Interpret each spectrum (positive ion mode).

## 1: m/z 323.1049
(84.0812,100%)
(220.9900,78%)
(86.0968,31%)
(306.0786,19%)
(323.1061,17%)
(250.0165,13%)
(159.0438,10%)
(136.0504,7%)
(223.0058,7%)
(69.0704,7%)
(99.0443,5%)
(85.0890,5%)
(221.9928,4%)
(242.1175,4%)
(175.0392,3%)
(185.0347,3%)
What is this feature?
Ion C15H19N2O4S+, likely [M+H]+ of C15H18N2O4S; structure open. Estimated probability 0.71. RT 807 s.
Peak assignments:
  323.1061 = C15H19N2O4S+ (precursor)
  250.0165 = C11H8NO4S+ (C4H11N lost)
  242.1175 = C15H16NO2+ (H3NO2S lost)
  223.0058 = C10H7O4S+
  159.0438 = C10H7O2+
  99.0443 = C5H7O2+
  86.0968 = C5H12N+
  84.0812 = C5H10N+
  69.0704 = C5H9+

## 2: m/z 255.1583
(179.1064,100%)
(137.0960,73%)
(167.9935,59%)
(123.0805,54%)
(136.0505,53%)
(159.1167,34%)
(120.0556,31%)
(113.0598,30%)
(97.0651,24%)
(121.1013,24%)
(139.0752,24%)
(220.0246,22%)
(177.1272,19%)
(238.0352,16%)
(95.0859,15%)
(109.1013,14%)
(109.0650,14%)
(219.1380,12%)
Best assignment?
Ion C14H23O4+, likely [M+H]+ of C14H22O4; structure open. Estimated probability 0.92. RT 807 s.
Peak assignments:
  219.1380 = C14H19O2+ (2 H2O lost)
  179.1064 = C11H15O2+ (C3H8O2 lost)
  177.1272 = C12H17O+ (C2H6O3 lost)
  159.1167 = C12H15+ (C2H8O4 lost)
  139.0752 = C8H11O2+
  137.0960 = C9H13O+
  123.0805 = C8H11O+
  121.1013 = C9H13+
  113.0598 = C6H9O2+
  109.1013 = C8H13+
  109.0650 = C7H9O+
  97.0651 = C6H9O+
  95.0859 = C7H11+

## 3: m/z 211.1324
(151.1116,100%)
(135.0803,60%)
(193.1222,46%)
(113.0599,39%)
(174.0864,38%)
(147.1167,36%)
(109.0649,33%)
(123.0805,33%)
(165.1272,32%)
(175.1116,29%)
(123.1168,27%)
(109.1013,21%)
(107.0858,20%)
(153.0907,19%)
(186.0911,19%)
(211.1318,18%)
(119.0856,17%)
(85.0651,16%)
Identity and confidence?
Ion C12H19O3+, likely [M+H]+ of C12H18O3; structure open. Estimated probability 0.94. RT 807 s.
Peak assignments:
  211.1318 = C12H19O3+ (precursor)
  193.1222 = C12H17O2+ (H2O lost)
  175.1116 = C12H15O+ (2 H2O lost)
  165.1272 = C11H17O+ (CH2O2 lost)
  153.0907 = C9H13O2+ (C3H6O lost)
  151.1116 = C10H15O+ (C2H4O2 lost)
  147.1167 = C11H15+ (CH2O2 + H2O lost)
  135.0803 = C9H11O+ (C3H8O2 lost)
  123.1168 = C9H15+ (C3H4O3 lost)
  123.0805 = C8H11O+ (C4H8O2 lost)
  119.0856 = C9H11+ (C3H8O3 lost)
  113.0599 = C6H9O2+ (C6H10O lost)
  109.1013 = C8H13+
  109.0649 = C7H9O+
  107.0858 = C8H11+
  85.0651 = C5H9O+

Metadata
Source given for the study: environmental samples
Sample: method: carboxylic derivatization; material: fracking fluid
Project: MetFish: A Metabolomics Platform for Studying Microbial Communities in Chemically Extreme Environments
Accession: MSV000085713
